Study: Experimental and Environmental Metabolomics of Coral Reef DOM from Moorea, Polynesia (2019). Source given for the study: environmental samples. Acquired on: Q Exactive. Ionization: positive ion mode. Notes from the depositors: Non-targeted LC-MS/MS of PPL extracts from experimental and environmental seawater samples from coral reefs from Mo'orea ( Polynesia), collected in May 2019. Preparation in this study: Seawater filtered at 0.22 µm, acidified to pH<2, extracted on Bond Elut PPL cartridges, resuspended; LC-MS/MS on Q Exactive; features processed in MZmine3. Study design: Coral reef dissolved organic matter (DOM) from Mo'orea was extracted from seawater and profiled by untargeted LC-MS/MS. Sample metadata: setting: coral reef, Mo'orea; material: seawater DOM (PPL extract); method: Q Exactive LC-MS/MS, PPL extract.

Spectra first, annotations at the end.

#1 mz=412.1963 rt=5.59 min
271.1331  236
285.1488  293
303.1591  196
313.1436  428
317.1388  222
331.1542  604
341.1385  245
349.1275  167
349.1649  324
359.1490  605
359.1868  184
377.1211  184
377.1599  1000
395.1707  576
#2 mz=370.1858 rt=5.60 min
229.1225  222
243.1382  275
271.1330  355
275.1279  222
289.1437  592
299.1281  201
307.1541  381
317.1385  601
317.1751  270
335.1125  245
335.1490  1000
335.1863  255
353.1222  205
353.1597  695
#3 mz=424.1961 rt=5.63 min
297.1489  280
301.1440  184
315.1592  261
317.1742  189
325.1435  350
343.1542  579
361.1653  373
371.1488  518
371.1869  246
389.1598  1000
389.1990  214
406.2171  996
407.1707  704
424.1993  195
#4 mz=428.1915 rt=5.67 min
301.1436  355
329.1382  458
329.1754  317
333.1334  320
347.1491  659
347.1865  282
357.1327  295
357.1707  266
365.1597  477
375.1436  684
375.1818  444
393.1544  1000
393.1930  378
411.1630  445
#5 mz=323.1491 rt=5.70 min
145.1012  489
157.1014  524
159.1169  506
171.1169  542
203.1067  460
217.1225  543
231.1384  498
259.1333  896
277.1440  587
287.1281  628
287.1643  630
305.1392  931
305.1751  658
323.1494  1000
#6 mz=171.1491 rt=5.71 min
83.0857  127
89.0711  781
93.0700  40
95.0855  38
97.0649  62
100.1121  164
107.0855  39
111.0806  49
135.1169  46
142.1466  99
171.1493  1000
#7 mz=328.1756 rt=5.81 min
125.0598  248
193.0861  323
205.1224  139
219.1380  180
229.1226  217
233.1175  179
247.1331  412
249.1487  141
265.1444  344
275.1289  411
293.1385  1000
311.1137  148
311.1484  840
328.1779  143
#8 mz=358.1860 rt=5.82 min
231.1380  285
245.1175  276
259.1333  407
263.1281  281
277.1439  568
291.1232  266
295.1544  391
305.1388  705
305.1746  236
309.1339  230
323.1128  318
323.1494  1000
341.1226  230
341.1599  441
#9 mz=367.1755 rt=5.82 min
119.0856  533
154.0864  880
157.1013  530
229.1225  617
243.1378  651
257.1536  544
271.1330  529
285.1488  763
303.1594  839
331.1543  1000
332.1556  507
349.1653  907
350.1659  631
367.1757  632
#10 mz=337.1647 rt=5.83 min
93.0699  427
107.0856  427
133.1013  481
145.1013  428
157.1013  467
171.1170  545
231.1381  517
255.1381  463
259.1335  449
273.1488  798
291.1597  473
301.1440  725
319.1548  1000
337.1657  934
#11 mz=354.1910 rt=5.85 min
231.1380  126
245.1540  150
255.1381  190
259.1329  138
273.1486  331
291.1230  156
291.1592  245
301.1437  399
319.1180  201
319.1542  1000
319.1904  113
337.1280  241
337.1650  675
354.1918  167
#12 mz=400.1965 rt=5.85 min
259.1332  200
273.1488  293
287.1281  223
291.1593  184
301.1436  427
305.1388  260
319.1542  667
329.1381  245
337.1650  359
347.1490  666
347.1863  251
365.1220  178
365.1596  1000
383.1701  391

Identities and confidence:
1 (412.1963): Ion C20H30NO8+, likely [M+NH4]+ of C20H26O8; structure open. (p = 0.99).
Peak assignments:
- m/z 271.1331 C17H19O3+ loss of C3H11NO5
- m/z 285.1488 C18H21O3+ loss of C2H9NO5
- m/z 303.1591 C18H23O4+ loss of C2H7NO4
- m/z 313.1436 C19H21O4+ loss of CH9NO4
- m/z 317.1388 C18H21O5+ loss of C2H9NO3
- m/z 331.1542 C19H23O5+ loss of CH7NO3
- m/z 341.1385 C20H21O5+ loss of H9NO3
- m/z 349.1275 C18H21O7+ loss of C2H9NO
- m/z 349.1649 C19H25O6+ loss of CH5NO2
- m/z 359.1490 C20H23O6+ loss of 2 H2O + NH3
- m/z 377.1599 C20H25O7+ loss of H2O + NH3
- m/z 395.1707 C20H27O8+ loss of NH3
2 (370.1858): Ion C18H28NO7+, likely [M+NH4]+ of C18H24O7; structure open.
Peak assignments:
- m/z 229.1225 C15H17O2+ loss of C3H11NO5
- m/z 243.1382 C16H19O2+ loss of C2H9NO5
- m/z 271.1330 C17H19O3+ loss of CH9NO4
- m/z 275.1279 C16H19O4+ loss of C2H9NO3
- m/z 289.1437 C17H21O4+ loss of CH7NO3
- m/z 299.1281 C18H19O4+ loss of H9NO3
- m/z 307.1541 C17H23O5+ loss of CH5NO2
- m/z 317.1385 C18H21O5+ loss of 2 H2O + NH3
- m/z 335.1490 C18H23O6+ loss of H2O + NH3
- m/z 353.1597 C18H25O7+ loss of NH3
3 (424.1961): Ion C21H30NO8+, likely [M+NH4]+ of C21H26O8; structure open.
Peak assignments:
- m/z 297.1489 C19H21O3+ loss of C2H9NO5
- m/z 301.1440 C18H21O4+ loss of C3H9NO4
- m/z 315.1592 C19H23O4+ loss of C2H7NO4
- m/z 317.1742 C19H25O4+ loss of C2H5NO4
- m/z 325.1435 C20H21O4+ loss of CH9NO4
- m/z 343.1542 C20H23O5+ loss of CH7NO3
- m/z 361.1653 C20H25O6+ loss of CH5NO2
- m/z 371.1488 C21H23O6+ loss of 2 H2O + NH3
- m/z 389.1598 C21H25O7+ loss of H2O + NH3
- m/z 407.1707 C21H27O8+ loss of NH3
- m/z 424.1993 precursor
4 (428.1915): Ion C20H30NO9+, likely [M+NH4]+ of C20H26O9; structure open. (p = 0.97).
Peak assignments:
- m/z 301.1436 C18H21O4+ loss of C2H9NO5
- m/z 329.1382 C19H21O5+ loss of CH9NO4
- m/z 333.1334 C18H21O6+ loss of C2H9NO3
- m/z 347.1491 C19H23O6+ loss of CH7NO3
- m/z 357.1327 C20H21O6+ loss of H9NO3
- m/z 365.1597 C19H25O7+ loss of CH5NO2
- m/z 375.1436 C20H23O7+ loss of 2 H2O + NH3
- m/z 393.1544 C20H25O8+ loss of H2O + NH3
5 (323.1491): Ion formula C17H23O6+; adduct and structure open. (p = 1.00).
Peak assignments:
- m/z 145.1012 C11H13+ loss of C6H10O6
- m/z 157.1014 C12H13+ loss of C5H10O6
- m/z 159.1169 C12H15+ loss of C5H8O6
- m/z 171.1169 C13H15+ loss of C4H8O6
- m/z 203.1067 C13H15O2+ loss of C4H8O4
- m/z 217.1225 C14H17O2+ loss of C3H6O4
- m/z 231.1384 C15H19O2+ loss of C2H4O4
- m/z 259.1333 C16H19O3+ loss of CH2O2 + H2O
- m/z 277.1440 C16H21O4+ loss of CH2O2
- m/z 287.1281 C17H19O4+ loss of 2 H2O
- m/z 305.1392 C17H21O5+ loss of H2O
- m/z 323.1494 precursor
6 (171.1491): Ion C9H19N2O+, likely [M+H]+ of C9H18N2O; structure open.
Peak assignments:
- m/z 83.0857 C6H11+ loss of C3H8N2O
- m/z 89.0711 C3H9N2O+ loss of C6H10
- m/z 93.0700 C7H9+ loss of C2H10N2O
- m/z 95.0855 C7H11+ loss of C2H8N2O
- m/z 97.0649 C6H9O+ loss of C3H10N2
- m/z 100.1121 C6H14N+ loss of C3H5NO
- m/z 107.0855 C8H11+ loss of CH8N2O
- m/z 111.0806 C7H11O+ loss of C2H8N2
- m/z 171.1493 precursor
7 (328.1756): Ion C16H26NO6+, likely [M+NH4]+ of C16H22O6; structure open.
Peak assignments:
- m/z 125.0598 C7H9O2+
- m/z 193.0861 C11H13O3+ loss of C5H13NO3
- m/z 205.1224 C13H17O2+ loss of C3H9NO4
- m/z 219.1380 C14H19O2+ loss of C2H7NO4
- m/z 229.1226 C15H17O2+ loss of CH9NO4
- m/z 233.1175 C14H17O3+ loss of C2H9NO3
- m/z 247.1331 C15H19O3+ loss of CH7NO3
- m/z 249.1487 C15H21O3+ loss of CH5NO3
- m/z 265.1444 C15H21O4+ loss of CH5NO2
- m/z 275.1289 C16H19O4+ loss of 2 H2O + NH3
- m/z 293.1385 C16H21O5+ loss of H2O + NH3
- m/z 311.1484 C16H23O6+ loss of NH3
- m/z 328.1779 precursor
8 (358.1860): Ion C17H28NO7+, likely [M+NH4]+ of C17H24O7; structure open.
Peak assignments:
- m/z 231.1380 C15H19O2+ loss of C2H9NO5
- m/z 245.1175 C15H17O3+ loss of C2H11NO4
- m/z 259.1333 C16H19O3+ loss of CH9NO4
- m/z 263.1281 C15H19O4+ loss of C2H9NO3
- m/z 277.1439 C16H21O4+ loss of CH7NO3
- m/z 291.1232 C16H19O5+ loss of CH9NO2
- m/z 295.1544 C16H23O5+ loss of CH5NO2
- m/z 305.1388 C17H21O5+ loss of 2 H2O + NH3
- m/z 309.1339 C16H21O6+ loss of CH7NO
- m/z 323.1494 C17H23O6+ loss of H2O + NH3
- m/z 341.1599 C17H25O7+ loss of NH3
Chance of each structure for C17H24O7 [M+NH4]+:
- 0.14 COC(=O)CC1C(=O)OC2OC3(C)CCC4C(C)CCC1C24OO3
- 0.86 other
9 (367.1755): Ion C19H27O7+, likely [M+H]+ of C19H26O7; structure open. (p = 0.95).
Peak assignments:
- m/z 119.0856 C9H11+
- m/z 157.1013 C12H13+
- m/z 229.1225 C15H17O2+ loss of C4H10O5
- m/z 243.1378 C16H19O2+ loss of C3H8O5
- m/z 257.1536 C17H21O2+ loss of C2H6O5
- m/z 271.1330 C17H19O3+ loss of C2H8O4
- m/z 285.1488 C18H21O3+ loss of CH6O4
- m/z 303.1594 C18H23O4+ loss of CH2O2 + H2O
- m/z 331.1543 C19H23O5+ loss of 2 H2O
- m/z 349.1653 C19H25O6+ loss of H2O
- m/z 367.1757 precursor
10 (337.1647): Ion formula C18H25O6+; adduct and structure open.
Peak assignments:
- m/z 93.0699 C7H9+
- m/z 107.0856 C8H11+
- m/z 133.1013 C10H13+
- m/z 145.1013 C11H13+ loss of C7H12O6
- m/z 157.1013 C12H13+ loss of C6H12O6
- m/z 171.1170 C13H15+ loss of C5H10O6
- m/z 231.1381 C15H19O2+ loss of C3H6O4
- m/z 255.1381 C17H19O2+ loss of CH6O4
- m/z 259.1335 C16H19O3+ loss of C2H6O3
- m/z 273.1488 C17H21O3+ loss of CH2O2 + H2O
- m/z 291.1597 C17H23O4+ loss of CH2O2
- m/z 301.1440 C18H21O4+ loss of 2 H2O
- m/z 319.1548 C18H23O5+ loss of H2O
- m/z 337.1657 precursor
11 (354.1910): Ion formula C18H28NO6+; adduct and structure open.
Peak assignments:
- m/z 231.1380 C15H19O2+ loss of C3H9NO4
- m/z 245.1540 C16H21O2+ loss of C2H7NO4
- m/z 255.1381 C17H19O2+ loss of CH9NO4
- m/z 259.1329 C16H19O3+ loss of C2H9NO3
- m/z 273.1486 C17H21O3+ loss of CH7NO3
- m/z 291.1230 C16H19O5+ loss of C2H9NO
- m/z 291.1592 C17H23O4+ loss of CH5NO2
- m/z 301.1437 C18H21O4+ loss of 2 H2O + NH3
- m/z 319.1542 C18H23O5+ loss of H2O + NH3
- m/z 337.1650 C18H25O6+ loss of NH3
- m/z 354.1918 precursor
12 (400.1965): Ion C19H30NO8+, likely [M+NH4]+ of C19H26O8; structure open. (p = 0.97).
Peak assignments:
- m/z 259.1332 C16H19O3+ loss of C3H11NO5
- m/z 273.1488 C17H21O3+ loss of C2H9NO5
- m/z 287.1281 C17H19O4+ loss of C2H11NO4
- m/z 291.1593 C17H23O4+ loss of C2H7NO4
- m/z 301.1436 C18H21O4+ loss of CH9NO4
- m/z 305.1388 C17H21O5+ loss of C2H9NO3
- m/z 319.1542 C18H23O5+ loss of CH7NO3
- m/z 329.1381 C19H21O5+ loss of H9NO3
- m/z 337.1650 C18H25O6+ loss of CH5NO2
- m/z 347.1490 C19H23O6+ loss of 2 H2O + NH3
- m/z 365.1596 C19H25O7+ loss of H2O + NH3
- m/z 383.1701 C19H27O8+ loss of NH3
